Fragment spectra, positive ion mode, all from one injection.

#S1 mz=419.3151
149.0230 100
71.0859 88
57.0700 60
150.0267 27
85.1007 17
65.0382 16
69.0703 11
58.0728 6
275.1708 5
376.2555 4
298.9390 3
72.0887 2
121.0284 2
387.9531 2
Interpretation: Diisononyl phthalate, C26H42O4, [M+H]+, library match (level 2). SMILES C(CCCCOC(=O)c1ccccc1C(=O)OCCCCCCC(C)C)CC(C)C Alternative with the same formula: Maxacalcitol (C=C1C(=CC=C2CCCC3(C)C2CCC3C(C)OCCC(C)(C)O)CC(O)CC1O). Belongs to Benzenoids > Benzene and substituted derivatives. Retention 24.1 min.
Assigned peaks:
  57.0700 = C4H9+
  65.0382 = C5H5+
  71.0859 = C5H11+
  85.1007 = C6H13+
  149.0230 = C8H5O3+

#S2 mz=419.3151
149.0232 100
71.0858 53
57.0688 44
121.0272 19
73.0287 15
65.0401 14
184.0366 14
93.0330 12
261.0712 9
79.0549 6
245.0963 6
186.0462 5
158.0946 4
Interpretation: Putatively Diisononyl phthalate (C26H42O4, [M+H]+): C(CCCCCC(C)C)OC(=O)c1ccccc1C(=O)OCCCCCCC(C)C No standard was run, so an isomer is possible. (Benzenoids > Benzene and substituted derivatives). Retention 24.1 min.
Assigned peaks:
  57.0688 = C4H9+
  71.0858 = C5H11+
  93.0330 = C6H5O+
  121.0272 = C7H5O2+
  149.0232 = C8H5O3+

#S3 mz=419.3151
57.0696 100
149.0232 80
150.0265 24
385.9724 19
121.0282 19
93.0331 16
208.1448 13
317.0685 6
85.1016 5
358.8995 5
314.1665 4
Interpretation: Formula C26H42O4, ion [M+H]+. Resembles Diisononyl phthalate (C(=O)(OCCCCCCC(C)C)c1ccccc1C(=O)OCCCCCCC(C)C) but not peak for peak; possibly an isomer. (Benzene and substituted derivatives). Retention 24.5 min.
Assigned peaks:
  57.0696 = C4H9+
  85.1016 = C6H13+
  93.0331 = C6H5O+
  121.0282 = C7H5O2+
  149.0232 = C8H5O3+

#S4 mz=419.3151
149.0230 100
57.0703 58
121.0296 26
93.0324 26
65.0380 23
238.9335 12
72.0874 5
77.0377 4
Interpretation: Putatively Diisononyl phthalate (C26H42O4, [M+H]+): CC(C)CCCCCCOC(=O)c1ccccc1C(=O)OCCCCCCC(C)C No standard was run, so an isomer is possible. Compound class: Benzene and substituted derivatives. Retention 24.5 min.
Assigned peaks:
  57.0703 = C4H9+
  65.0380 = C5H5+
  93.0324 = C6H5O+
  149.0230 = C8H5O3+

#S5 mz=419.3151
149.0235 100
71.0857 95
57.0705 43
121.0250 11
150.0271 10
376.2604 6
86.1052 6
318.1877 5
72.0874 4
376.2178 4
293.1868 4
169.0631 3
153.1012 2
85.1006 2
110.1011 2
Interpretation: [M+H]+ of Diisononyl phthalate (C26H42O4); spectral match. CC(C)CCCCCCOC(=O)c1ccccc1C(=O)OCCCCCCC(C)C Stereochemistry is not determined. (Benzenoids / Benzene and substituted derivatives). Retention 24.5 min.
Assigned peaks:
  57.0705 = C4H9+
  71.0857 = C5H11+
  85.1006 = C6H13+
  149.0235 = C8H5O3+

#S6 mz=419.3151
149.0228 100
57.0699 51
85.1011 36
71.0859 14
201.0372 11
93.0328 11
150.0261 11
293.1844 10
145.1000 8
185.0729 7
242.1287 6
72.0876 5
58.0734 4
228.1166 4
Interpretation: Tentative: Diisononyl phthalate (C26H42O4, [M+H]+), CC(C)CCCCCCOC(=O)c1ccccc1C(=O)OCCCCCCC(C)C, or a close isomer. Compound class: Benzene and substituted derivatives. Retention 24.6 min.
Assigned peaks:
  57.0699 = C4H9+
  71.0859 = C5H11+
  85.1011 = C6H13+
  93.0328 = C6H5O+
  149.0228 = C8H5O3+

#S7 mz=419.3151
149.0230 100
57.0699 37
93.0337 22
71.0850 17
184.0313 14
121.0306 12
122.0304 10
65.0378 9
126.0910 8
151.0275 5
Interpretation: Level 2: Diisononyl phthalate | C26H42O4 | [M+H]+ | CC(C)CCCCCCOC(=O)c1ccccc1C(=O)OCCCCCCC(C)C Regioisomers cannot be ruled out by MS2. Class: Benzenoids / Benzene and substituted derivatives. Retention 24.6 min.
Assigned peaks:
  57.0699 = C4H9+
  65.0378 = C5H5+
  71.0850 = C5H11+
  93.0337 = C6H5O+
  149.0230 = C8H5O3+

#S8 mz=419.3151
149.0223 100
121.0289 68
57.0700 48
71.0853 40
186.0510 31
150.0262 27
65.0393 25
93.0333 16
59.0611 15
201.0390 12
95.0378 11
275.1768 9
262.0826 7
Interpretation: Formula C26H42O4, ion [M+H]+. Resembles Diisononyl phthalate (CC(C)CCCCCCOC(=O)c1ccccc1C(=O)OCCCCCCC(C)C) but not peak for peak; possibly an isomer. Compound class: Benzenoids > Benzene and substituted derivatives. Retention 24.6 min.
Assigned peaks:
  57.0700 = C4H9+
  65.0393 = C5H5+
  71.0853 = C5H11+
  93.0333 = C6H5O+
  121.0289 = C7H5O2+
  149.0223 = C8H5O3+

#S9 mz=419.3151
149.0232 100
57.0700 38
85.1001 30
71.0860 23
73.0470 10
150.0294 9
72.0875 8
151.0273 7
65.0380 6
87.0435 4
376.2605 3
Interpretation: [M+H]+, C26H42O4, CC(C)CCCCCCOC(=O)c1ccccc1C(=O)OCCCCCCC(C)C, Diisononyl phthalate [level 2] A positional isomer or stereoisomer could give the same spectrum. (Benzene and substituted derivatives). Retention 24.6 min.
Assigned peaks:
  57.0700 = C4H9+
  65.0380 = C5H5+
  71.0860 = C5H11+
  85.1001 = C6H13+
  149.0232 = C8H5O3+

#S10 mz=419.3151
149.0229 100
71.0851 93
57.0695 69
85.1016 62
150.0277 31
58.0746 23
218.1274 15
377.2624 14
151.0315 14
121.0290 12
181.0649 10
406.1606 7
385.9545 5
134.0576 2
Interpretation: Formula C26H42O4, ion [M+H]+. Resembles Diisononyl phthalate (CC(C)CCCCCCOC(=O)c1ccccc1C(=O)OCCCCCCC(C)C) but not peak for peak; possibly an isomer. Ambiguous: Maxacalcitol (C=C1C(=CC=C2CCCC3(C)C2CCC3C(C)OCCC(C)(C)O)CC(O)CC1O) fits too. (Benzene and substituted derivatives). Retention 24.7 min.
Assigned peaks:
  57.0695 = C4H9+
  71.0851 = C5H11+
  85.1016 = C6H13+
  121.0290 = C7H5O2+
  149.0229 = C8H5O3+

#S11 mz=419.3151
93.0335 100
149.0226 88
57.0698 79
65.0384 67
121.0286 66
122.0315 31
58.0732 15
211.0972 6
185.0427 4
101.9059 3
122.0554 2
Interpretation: [M+H]+ of Diisononyl phthalate (C26H42O4); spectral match. CC(C)CCCCCCOC(=O)c1ccccc1C(=O)OCCCCCCC(C)C Regioisomers cannot be ruled out by MS2. Belongs to Benzenoids > Benzene and substituted derivatives. Retention 24.8 min.
Assigned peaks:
  57.0698 = C4H9+
  65.0384 = C5H5+
  93.0335 = C6H5O+
  121.0286 = C7H5O2+
  149.0226 = C8H5O3+

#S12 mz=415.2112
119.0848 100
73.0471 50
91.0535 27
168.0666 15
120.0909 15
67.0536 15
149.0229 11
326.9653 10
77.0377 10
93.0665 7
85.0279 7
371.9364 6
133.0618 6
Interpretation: The ion is C24H31O6+. Estimated probability 0.92. Retention 24.8 min.
Assigned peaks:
  67.0536 = C5H7+
  77.0377 = C6H5+
  85.0279 = C4H5O2+
  91.0535 = C7H7+
  119.0848 = C9H11+
  149.0229 = C8H5O3+

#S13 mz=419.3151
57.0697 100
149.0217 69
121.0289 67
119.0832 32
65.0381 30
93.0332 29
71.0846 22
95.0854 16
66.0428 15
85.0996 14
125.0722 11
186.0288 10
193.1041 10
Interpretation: Neutral formula C26H42O4 ([M+H]+); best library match Diisononyl phthalate, SMILES CC(C)CCCCCCOC(=O)c1ccccc1C(=O)OCCCCCCC(C)C. A positional isomer or stereoisomer could give the same spectrum. Compound class: Benzenoids / Benzene and substituted derivatives. Retention 24.8 min.
Assigned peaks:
  57.0697 = C4H9+
  65.0381 = C5H5+
  71.0846 = C5H11+
  93.0332 = C6H5O+
  121.0289 = C7H5O2+

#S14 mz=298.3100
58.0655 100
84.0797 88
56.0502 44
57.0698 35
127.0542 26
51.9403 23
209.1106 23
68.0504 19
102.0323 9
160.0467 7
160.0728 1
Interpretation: Ion C19H40NO+, likely [M+H]+ of C19H39NO; structure open. Estimated probability 0.92. Retention 25.6 min.
Assigned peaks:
  56.0502 = C3H6N+
  57.0698 = C4H9+
  58.0655 = C3H8N+
  68.0504 = C4H6N+
  84.0797 = C5H10N+
Candidates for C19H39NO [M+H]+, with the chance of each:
  Tridemorph, CCCCCCCCCCCCCN1CC(C)OC(C)C1: 39%
  something else: 61%

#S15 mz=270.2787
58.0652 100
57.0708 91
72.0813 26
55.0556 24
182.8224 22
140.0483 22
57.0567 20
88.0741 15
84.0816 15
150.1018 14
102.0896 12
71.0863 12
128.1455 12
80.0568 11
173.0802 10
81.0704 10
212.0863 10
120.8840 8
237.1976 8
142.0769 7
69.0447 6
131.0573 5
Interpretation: The ion is C17H36NO+. Estimated probability 1.00. Retention 25.6 min.
Assigned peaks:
  57.0708 = C4H9+
  58.0652 = C3H8N+
  71.0863 = C5H11+
  72.0813 = C4H10N+
  81.0704 = C6H9+
  84.0816 = C5H10N+

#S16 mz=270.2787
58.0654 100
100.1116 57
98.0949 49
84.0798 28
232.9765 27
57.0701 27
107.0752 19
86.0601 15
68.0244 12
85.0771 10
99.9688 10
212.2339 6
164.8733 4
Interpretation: The ion is C17H36NO+. Estimated probability 0.91. Retention 25.7 min.
Assigned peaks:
  57.0701 = C4H9+
  58.0654 = C3H8N+
  84.0798 = C5H10N+
  86.0601 = C4H8NO+
  100.1116 = C6H14N+

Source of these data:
Instrument: 6545 Q-TOF LC/MS
Study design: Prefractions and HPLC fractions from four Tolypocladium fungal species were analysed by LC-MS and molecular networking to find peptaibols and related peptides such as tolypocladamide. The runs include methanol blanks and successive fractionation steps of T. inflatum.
Sample metadata: run type: blank
Dataset: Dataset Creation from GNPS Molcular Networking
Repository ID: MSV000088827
